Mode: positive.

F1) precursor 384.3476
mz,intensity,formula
86.0965,100,C5H12N+
87.1010,5,
132.1019,92,C6H14NO2+
338.3406,5,C22H44NO+ (loss of CH2O2)
384.3502,12,C23H46NO3+ (precursor)
ID: C23H46NO3+; most likely C23H45NO3 as [M+H]+. No structure assigned. (p = 0.99). Retention time: 17.5 min.

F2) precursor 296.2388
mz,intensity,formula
106.0656,5,C7H8N+ (loss of C14H22)
120.0813,5,C8H10N+ (loss of C13H20)
134.0965,35,C9H12N+ (loss of C12H18)
148.1129,23,C10H14N+ (loss of C11H16)
210.1281,22,C15H16N+ (loss of C6H14)
211.1331,5,
296.2375,100,C21H30N+ (precursor)
ID: C21H30N+; most likely C21H29N as [M+H]+. No structure assigned. (p = 0.97). Retention time: 17.5 min.

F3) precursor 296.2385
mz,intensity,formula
106.0649,4,C7H8N+ (loss of C14H22)
120.0807,5,C8H10N+ (loss of C13H20)
134.0960,32,C9H12N+ (loss of C12H18)
148.1122,20,C10H14N+ (loss of C11H16)
210.1279,21,C15H16N+ (loss of C6H14)
211.1341,7,
296.2374,100,C21H30N+ (precursor)
ID: C21H30N+; most likely C21H29N as [M+H]+. No structure assigned. (p = 0.97). Retention time: 17.5 min.

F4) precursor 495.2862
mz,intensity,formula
70.0653,9,C4H8N+
86.0965,20,C5H12N+
107.0495,22,C7H7O+
109.1016,15,C8H13+
121.1014,13,C9H13+
122.0602,11,C7H8NO+
123.0446,12,C7H7O2+
139.0872,11,C7H11N2O+
140.0705,18,C7H10NO2+
147.1169,17,C11H15+
165.0664,20,C8H9N2O2+
166.0497,26,C8H8NO3+
183.0774,28,
184.0608,9,C8H10NO4+
275.1032,21,C14H15N2O4+
477.2740,55,C29H37N2O4+ (loss of H2O)
478.2777,15,
495.2850,100,C29H39N2O5+ (precursor)
ID: C29H39N2O5+; most likely C29H38N2O5 as [M+H]+. No structure assigned. (p = 0.90). Retention time: 17.6 min.
Candidates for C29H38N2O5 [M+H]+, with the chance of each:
- Ikarugamycin epoxide, CCC1C(C)CC2C3CC4C=CC(O)=C5C(=O)NC(CCCNC(=O)C=CCC4C3C3OC3C12)C5=O 0.09
- Xanthobaccin C, CCC1CC2CC3C4CC=CC(=O)NCCCC5NC(=O)C(=C5O)C(=O)C=CC4CC(=O)C3C2C1C 0.09
- not listed 0.82

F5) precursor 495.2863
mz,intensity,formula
86.0972,11,C5H12N+
107.0488,16,C7H7O+
109.1011,11,C8H13+
121.1012,8,C9H13+
122.0598,10,C7H8NO+
139.0859,8,C7H11N2O+
140.0709,13,C7H10NO2+
147.1171,9,C11H15+
165.0661,12,C8H9N2O2+
166.0499,19,C8H8NO3+
183.0770,18,C8H11N2O3+
229.1588,13,C16H21O+
275.1023,16,C14H15N2O4+
459.2682,8,
477.2732,51,C29H37N2O4+ (loss of H2O)
478.2801,17,
493.2704,7,
495.2848,100,C29H39N2O5+ (precursor)
ID: C29H39N2O5+; most likely C29H38N2O5 as [M+H]+. No structure assigned. (p = 0.90). Retention time: 17.6 min.
Candidates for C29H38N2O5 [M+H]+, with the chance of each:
- Ikarugamycin epoxide, CCC1C(C)CC2C3CC4C=CC(O)=C5C(=O)NC(CCCNC(=O)C=CCC4C3C3OC3C12)C5=O 0.09
- Xanthobaccin C, CCC1CC2CC3C4CC=CC(=O)NCCCC5NC(=O)C(=C5O)C(=O)C=CC4CC(=O)C3C2C1C 0.09
- not listed 0.82

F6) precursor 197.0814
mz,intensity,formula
79.0548,10,C6H7+ (loss of C4H6O4)
80.0614,7,
83.0494,14,C5H7O+ (loss of C5H6O3)
107.0496,7,C7H7O+ (loss of C3H6O3)
108.0566,3,C7H8O+•
111.0442,30,C6H7O2+ (loss of C4H6O2)
123.0805,6,C8H11O+ (loss of C2H2O3)
124.0521,2,
136.0524,11,C8H8O2+•
137.0592,4,C8H9O2+ (loss of C2H4O2)
139.0392,12,C7H7O3+ (loss of C3H6O)
151.0756,14,C9H11O2+ (loss of CH2O2)
154.0627,22,C8H10O3+•
155.0653,3,
167.0345,5,C8H7O4+ (loss of C2H6)
169.0858,11,C9H13O3+ (loss of CO)
182.0573,15,C9H10O4+•
197.0810,100,C10H13O4+ (precursor)
ID: C10H13O4+; most likely C10H12O4 as [M+H]+. No structure assigned. (p = 0.98). Retention time: 17.4 min.

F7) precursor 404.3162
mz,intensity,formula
166.0492,5,C8H8NO3+
316.2641,21,C21H34NO+ (loss of C4H8O2)
344.2576,6,C22H34NO2+ (loss of C3H8O)
358.2742,6,C23H36NO2+ (loss of C2H6O)
358.3105,12,C24H40NO+ (loss of CH2O2)
386.2685,6,
386.3015,10,
404.3144,100,C25H42NO3+ (precursor)
ID: C25H42NO3+; most likely C25H41NO3 as [M+H]+. No structure assigned. (p = 0.97). Retention time: 17.6 min.
Candidates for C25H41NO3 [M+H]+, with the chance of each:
- CCCCCCCCC=CCCCCCCCCNc1cc(C(=O)O)ccc1O 0.49
- CCCCCCCCC=CCCCCCCCCNc1c(O)cccc1C(=O)O 0.11
- PABA-C18:0, CCCCCCCCCCCCCCCCCC(=O)Nc1ccc(C(=O)O)cc1 0.05
- not listed 0.35

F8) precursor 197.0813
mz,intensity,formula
79.0542,6,C6H7+ (loss of C4H6O4)
80.0624,5,
83.0488,9,C5H7O+ (loss of C5H6O3)
107.0492,7,C7H7O+ (loss of C3H6O3)
108.0559,5,
111.0439,21,C6H7O2+ (loss of C4H6O2)
136.0519,11,C8H8O2+•
139.0397,13,C7H7O3+ (loss of C3H6O)
151.0757,11,C9H11O2+ (loss of CH2O2)
154.0628,24,C8H10O3+•
169.0859,12,C9H13O3+ (loss of CO)
182.0580,14,C9H10O4+•
195.1505,5,
197.0811,100,C10H13O4+ (precursor)
ID: C10H13O4+; most likely C10H12O4 as [M+H]+. No structure assigned. (p = 0.97). Retention time: 17.4 min.

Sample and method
Source: Pseudoalteromonas
Acquired on: impact II
Preparation in this study: Ethyl acetate extraction of cultures (solid phase extraction C18 for Burkholderia); reverse phase C18 LC-MS on a Bruker impact II, positive electrospray; sulfadimethoxine internal standard.
Material: bacterial culture from coral isolate
Extract: fresh (wet) material
Repository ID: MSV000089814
